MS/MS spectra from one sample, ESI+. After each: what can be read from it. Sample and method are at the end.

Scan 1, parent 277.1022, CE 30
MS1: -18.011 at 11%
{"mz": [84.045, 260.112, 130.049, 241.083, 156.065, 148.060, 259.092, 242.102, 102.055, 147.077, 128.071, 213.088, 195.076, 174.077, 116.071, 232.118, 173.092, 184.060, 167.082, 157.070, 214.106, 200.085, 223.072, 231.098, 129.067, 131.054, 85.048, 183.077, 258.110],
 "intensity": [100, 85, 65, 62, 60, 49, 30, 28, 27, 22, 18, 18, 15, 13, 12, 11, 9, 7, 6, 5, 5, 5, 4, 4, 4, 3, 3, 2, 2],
 "ion": ["C4H6NO+", "", "C5H8NO3+", "C10H13N2O5+ (2 H2O lost)", "", "", "", "", "C4H8NO2+", "C5H11N2O3+", "C6H10NO2+", "C9H13N2O4+ (CH2O2 + H2O lost)", "", "C7H12NO4+", "C5H10NO2+", "", "C7H13N2O3+", "C8H10NO4+ (C2H7NO3 lost)", "C8H11N2O2+", "", "", "", "", "", "", "", "", "", ""]}
Likely formula C10H16N2O7 ([M+H]+, ion C10H17N2O7+). Likely class: Carboxylic acids and derivatives. Confidence 0.99. It comes off at 1.4 min.
Candidates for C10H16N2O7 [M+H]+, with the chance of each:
  Glu-glu, NC(CCC(=O)O)C(=O)NC(CCC(=O)O)C(=O)O (11%)
  .gamma.-Glutamyl-L-glutamic Acid, NC(CCC(=O)NC(CCC(=O)O)C(=O)O)C(=O)O (3%)
  none of these (86%)

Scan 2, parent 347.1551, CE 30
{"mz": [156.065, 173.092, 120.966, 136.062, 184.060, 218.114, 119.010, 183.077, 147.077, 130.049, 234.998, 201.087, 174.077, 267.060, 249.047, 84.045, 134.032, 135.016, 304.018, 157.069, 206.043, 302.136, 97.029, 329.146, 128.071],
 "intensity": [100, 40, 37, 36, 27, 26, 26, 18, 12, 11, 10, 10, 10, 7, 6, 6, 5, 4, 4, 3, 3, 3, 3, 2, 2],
 "ion": ["C5H8N4O2+•", "C7H13N2O3+", "", "", "C8H10NO4+", "C8H16N3O4+", "C2H3N2O4+", "C8H11N2O3+", "C5H11N2O3+", "C5H8NO3+", "", "C8H13N2O4+", "C7H12NO4+", "", "C6H9N4O7+ (C7H14 lost)", "C4H6NO+", "", "", "", "", "", "", "", "", ""]}
Likely formula C13H22N4O7 ([M+H]+, ion C13H23N4O7+). Likely class: Carboxylic acids and derivatives. Confidence 0.96. It comes off at 1.4 min.
Candidates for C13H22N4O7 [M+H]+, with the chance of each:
  CC(NC(CCC(N)=O)C(=O)O)C(=O)NC(CCC(N)=O)C(=O)O (in silico) (18%)
  none of these (82%)

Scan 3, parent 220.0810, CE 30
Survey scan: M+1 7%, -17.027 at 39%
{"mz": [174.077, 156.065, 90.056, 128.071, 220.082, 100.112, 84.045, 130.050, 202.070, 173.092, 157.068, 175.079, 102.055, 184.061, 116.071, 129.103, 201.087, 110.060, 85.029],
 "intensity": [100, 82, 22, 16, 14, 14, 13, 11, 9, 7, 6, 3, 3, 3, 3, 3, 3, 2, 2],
 "ion": ["C7H12NO4+ (CH2O2 lost)", "", "C3H8NO2+", "C6H10NO2+ (C2H4O4 lost)", "C8H14NO6+ precursor", "", "C4H6NO+", "", "", "", "", "", "C4H8NO2+", "C8H10NO4+ (2 H2O lost)", "", "", "", "C6H8NO+", "C4H5O2+"]}
Level 2: C8H13NO6 | [M+H]+ | CC(NC(CCC(=O)O)C(=O)O)C(=O)O. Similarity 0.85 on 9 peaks. It comes off at 1.4 min.

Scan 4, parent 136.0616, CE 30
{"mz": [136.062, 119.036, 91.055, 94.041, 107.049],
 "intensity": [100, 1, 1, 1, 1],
 "ion": ["C5H6N5+ precursor", "C5H3N4+ (NH3 lost)", "", "C4H4N3+ (CH2N2 lost)", ""]}
The ion is C5H6N5+. May be an in-source fragment. Confidence 1.00. It comes off at 1.5 min.

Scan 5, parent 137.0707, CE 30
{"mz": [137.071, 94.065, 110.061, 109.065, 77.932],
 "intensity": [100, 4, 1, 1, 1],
 "ion": ["C7H9N2O+ precursor", "C6H8N+ (HNCO lost)", "C6H8NO+ (HCN lost)", "", ""]}
The ion is C7H9N2O+. Confidence 1.00. It comes off at 1.5 min.

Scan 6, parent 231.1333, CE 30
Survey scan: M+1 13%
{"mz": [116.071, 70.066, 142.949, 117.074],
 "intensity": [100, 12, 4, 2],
 "ion": ["C5H10NO2+", "C4H8N+", "", ""]}
The ion is C10H19N2O4+. Likely class: Carboxylic acids and derivatives. Confidence 1.00. It comes off at 1.3 min.

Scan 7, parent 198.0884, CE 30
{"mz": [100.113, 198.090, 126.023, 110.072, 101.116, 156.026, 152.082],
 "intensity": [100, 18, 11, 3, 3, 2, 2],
 "ion": ["C6H14N+ (C2H3KO2 lost)", "C8H17KNO2+ precursor", "", "", "", "", ""]}
The ion is C8H17KNO2+. Another ion of the same compound would help confirm this. Confidence 0.97. It comes off at 1.4 min.

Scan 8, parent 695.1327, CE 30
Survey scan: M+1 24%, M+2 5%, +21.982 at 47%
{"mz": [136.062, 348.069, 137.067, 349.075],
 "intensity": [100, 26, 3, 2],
 "ion": ["C5H6N5+", "", "", ""]}
The ion is C20H29N10O14P2+. Likely class: Purine nucleotides. Confidence 0.99. It comes off at 1.5 min.
Candidates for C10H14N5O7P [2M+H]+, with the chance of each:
  adenosine 5'-monophosphate, Nc1ncnc2c1ncn2C1OC(COP(=O)(O)O)C(O)C1O (30%)
  none of these (70%)

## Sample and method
Organism: Homo sapiens
Mass spectrometer: Agilent 6545 QTOF
Genotype: control (empty vector)
Strain: MDA-MB-231
Extract: 80% methanol
Material: breast cancer cells
This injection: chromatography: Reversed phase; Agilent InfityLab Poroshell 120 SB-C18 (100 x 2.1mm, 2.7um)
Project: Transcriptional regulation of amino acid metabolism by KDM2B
